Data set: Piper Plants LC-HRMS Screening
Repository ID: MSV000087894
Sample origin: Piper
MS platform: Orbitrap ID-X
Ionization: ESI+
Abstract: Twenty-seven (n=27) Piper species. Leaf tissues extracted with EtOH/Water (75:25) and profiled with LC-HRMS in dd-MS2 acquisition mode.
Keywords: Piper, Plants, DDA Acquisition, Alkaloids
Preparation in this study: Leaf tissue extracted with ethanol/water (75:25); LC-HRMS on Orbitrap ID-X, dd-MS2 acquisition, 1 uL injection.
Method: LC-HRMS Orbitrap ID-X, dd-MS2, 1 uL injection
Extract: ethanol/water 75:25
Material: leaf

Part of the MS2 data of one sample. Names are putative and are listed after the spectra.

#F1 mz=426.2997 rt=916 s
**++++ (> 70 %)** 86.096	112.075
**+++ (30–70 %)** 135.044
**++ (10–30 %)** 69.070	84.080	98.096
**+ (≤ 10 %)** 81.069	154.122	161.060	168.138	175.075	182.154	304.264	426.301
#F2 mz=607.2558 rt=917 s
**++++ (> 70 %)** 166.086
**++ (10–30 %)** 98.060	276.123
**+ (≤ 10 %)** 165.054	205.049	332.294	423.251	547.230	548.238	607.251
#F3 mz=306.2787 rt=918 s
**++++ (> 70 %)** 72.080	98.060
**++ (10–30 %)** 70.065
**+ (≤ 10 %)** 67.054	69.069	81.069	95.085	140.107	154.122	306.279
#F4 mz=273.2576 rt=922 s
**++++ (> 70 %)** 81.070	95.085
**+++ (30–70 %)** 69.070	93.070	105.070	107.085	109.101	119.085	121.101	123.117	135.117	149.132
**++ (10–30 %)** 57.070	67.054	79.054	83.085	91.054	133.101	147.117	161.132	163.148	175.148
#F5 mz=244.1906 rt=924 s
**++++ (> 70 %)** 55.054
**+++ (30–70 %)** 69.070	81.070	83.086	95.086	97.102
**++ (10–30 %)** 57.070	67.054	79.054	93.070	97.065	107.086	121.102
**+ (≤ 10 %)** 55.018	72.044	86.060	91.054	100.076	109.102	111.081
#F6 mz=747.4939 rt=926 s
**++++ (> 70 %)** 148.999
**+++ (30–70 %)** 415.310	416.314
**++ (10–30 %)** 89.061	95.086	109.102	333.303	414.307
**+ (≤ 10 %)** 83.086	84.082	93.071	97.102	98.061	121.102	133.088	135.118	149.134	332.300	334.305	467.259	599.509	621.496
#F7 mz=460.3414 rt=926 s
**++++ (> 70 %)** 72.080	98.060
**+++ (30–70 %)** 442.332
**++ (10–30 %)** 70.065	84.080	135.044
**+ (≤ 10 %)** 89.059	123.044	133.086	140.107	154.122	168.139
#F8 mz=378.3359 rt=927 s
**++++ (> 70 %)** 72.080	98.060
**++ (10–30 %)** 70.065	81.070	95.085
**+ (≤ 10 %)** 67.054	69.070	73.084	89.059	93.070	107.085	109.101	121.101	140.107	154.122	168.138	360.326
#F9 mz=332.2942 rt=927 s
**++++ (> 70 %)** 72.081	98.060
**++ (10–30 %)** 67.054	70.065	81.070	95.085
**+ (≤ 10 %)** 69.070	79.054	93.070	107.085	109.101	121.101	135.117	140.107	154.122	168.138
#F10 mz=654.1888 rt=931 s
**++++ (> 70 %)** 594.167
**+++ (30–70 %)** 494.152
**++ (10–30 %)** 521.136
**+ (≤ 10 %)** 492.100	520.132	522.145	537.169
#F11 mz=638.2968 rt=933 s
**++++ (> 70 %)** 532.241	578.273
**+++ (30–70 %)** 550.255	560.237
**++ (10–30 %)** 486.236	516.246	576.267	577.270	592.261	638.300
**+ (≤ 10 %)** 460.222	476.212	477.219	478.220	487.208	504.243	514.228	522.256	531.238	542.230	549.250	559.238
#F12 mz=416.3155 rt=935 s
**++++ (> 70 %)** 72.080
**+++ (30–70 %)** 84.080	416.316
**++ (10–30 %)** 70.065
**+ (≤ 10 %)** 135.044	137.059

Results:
F1 (426.2997): Likely formula C27H39NO3 ([M+H]+, ion C27H40NO3+). Class: Benzodioxoles.
Ranked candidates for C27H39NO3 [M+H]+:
  O=C(C=CCCCCCCCCCCC=Cc1ccc2c(c1)OCO2)N1CCCCC1 (in silico) 0.17
  something else 0.83
Peaks:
  m/z 69.070 C5H9+
  m/z 84.080 C5H10N+
  m/z 86.096 C5H12N+
  m/z 98.096 C6H12N+
  m/z 112.075 C6H10NO+
  m/z 135.044 C8H7O2+
  m/z 154.122 C9H16NO+
  m/z 161.060 C10H9O2+
  m/z 168.138 C10H18NO+
  m/z 175.075 C11H11O2+
  m/z 426.301 precursor
F2 (607.2558): Unassigned.
F3 (306.2787): The ion is C20H36NO+. Class: Pyrrolidines.
Peaks:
  m/z 67.054 C5H7+
  m/z 70.065 C4H8N+
  m/z 72.080 C4H10N+
  m/z 81.069 C6H9+
  m/z 95.085 C7H11+
  m/z 98.060 C5H8NO+
  m/z 140.107 C8H14NO+ loss of C12H22
  m/z 154.122 C9H16NO+ loss of C11H20
  m/z 306.279 precursor
F4 (273.2576): The ion is C20H33+.
Peaks:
  m/z 57.070 C4H9+
  m/z 67.054 C5H7+
  m/z 69.070 C5H9+
  m/z 79.054 C6H7+ loss of C14H26
  m/z 81.070 C6H9+ loss of C14H24
  m/z 83.085 C6H11+ loss of C14H22
  m/z 91.054 C7H7+ loss of C13H26
  m/z 93.070 C7H9+ loss of C13H24
  m/z 95.085 C7H11+ loss of C13H22
  m/z 105.070 C8H9+ loss of C12H24
  m/z 107.085 C8H11+ loss of C12H22
  m/z 109.101 C8H13+ loss of C12H20
  m/z 119.085 C9H11+ loss of C11H22
  m/z 121.101 C9H13+ loss of C11H20
  m/z 123.117 C9H15+ loss of C11H18
  m/z 133.101 C10H13+ loss of C10H20
  m/z 135.117 C10H15+ loss of C10H18
  m/z 147.117 C11H15+ loss of C9H18
  m/z 149.132 C11H17+ loss of C9H16
  m/z 161.132 C12H17+ loss of C8H16
  m/z 163.148 C12H19+ loss of C8H14
  m/z 175.148 C13H19+ loss of C7H14
F5 (244.1906): The ion is C13H26NO3+.
Peaks:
  m/z 55.018 C3H3O+ loss of C10H23NO2
  m/z 55.054 C4H7+ loss of C9H19NO3
  m/z 57.070 C4H9+ loss of C9H17NO3
  m/z 67.054 C5H7+ loss of C8H19NO3
  m/z 69.070 C5H9+ loss of C8H17NO3
  m/z 79.054 C6H7+ loss of C7H19NO3
  m/z 81.070 C6H9+ loss of C7H17NO3
  m/z 83.086 C6H11+ loss of C7H15NO3
  m/z 91.054 C7H7+ loss of C6H19NO3
  m/z 93.070 C7H9+ loss of C6H17NO3
  m/z 95.086 C7H11+ loss of C6H15NO3
  m/z 97.065 C6H9O+ loss of C7H17NO2
  m/z 97.102 C7H13+ loss of C6H13NO3
  m/z 100.076 C5H10NO+ loss of C8H16O2
  m/z 107.086 C8H11+ loss of C5H15NO3
  m/z 109.102 C8H13+ loss of C5H13NO3
  m/z 111.081 C7H11O+ loss of C6H15NO2
  m/z 121.102 C9H13+ loss of C4H13NO3
F6 (747.4939): The ion is C41H73NaO8P+. Another ion of the same compound would help confirm this.
Peaks:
  m/z 83.086 C6H11+
F7 (460.3414): The ion is C28H46NO4+. Class: Benzodioxoles.
Peaks:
  m/z 70.065 C4H8N+
  m/z 72.080 C4H10N+
  m/z 84.080 C5H10N+
  m/z 98.060 C5H8NO+
  m/z 123.044 C7H7O2+
  m/z 135.044 C8H7O2+
  m/z 140.107 C8H14NO+
  m/z 168.139 C10H18NO+
  m/z 442.332 C28H44NO3+ loss of H2O
F8 (378.3359): Likely formula C24H43NO2 ([M+H]+, ion C24H44NO2+).
Peaks:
  m/z 67.054 C5H7+
  m/z 70.065 C4H8N+
  m/z 72.080 C4H10N+
  m/z 81.070 C6H9+
  m/z 95.085 C7H11+
  m/z 98.060 C5H8NO+
  m/z 109.101 C8H13+
  m/z 121.101 C9H13+
  m/z 140.107 C8H14NO+
  m/z 154.122 C9H16NO+
  m/z 168.138 C10H18NO+
  m/z 360.326 C24H42NO+ loss of H2O
F9 (332.2942): The ion is C22H38NO+.
Peaks:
  m/z 67.054 C5H7+
  m/z 70.065 C4H8N+
  m/z 72.081 C4H10N+
  m/z 79.054 C6H7+
  m/z 81.070 C6H9+
  m/z 93.070 C7H9+
  m/z 95.085 C7H11+
  m/z 98.060 C5H8NO+
  m/z 107.085 C8H11+
  m/z 109.101 C8H13+
  m/z 121.101 C9H13+
  m/z 135.117 C10H15+ loss of C12H23NO
  m/z 140.107 C8H14NO+ loss of C14H24
  m/z 154.122 C9H16NO+ loss of C13H22
  m/z 168.138 C10H18NO+ loss of C12H20
F10 (654.1888): Unassigned.
F11 (638.2968): Not annotated.
F12 (416.3155): The ion is C26H42NO3+. Class: Benzodioxoles.
Peaks:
  m/z 70.065 C4H8N+
  m/z 72.080 C4H10N+
  m/z 84.080 C5H10N+
  m/z 135.044 C8H7O2+
  m/z 416.316 precursor
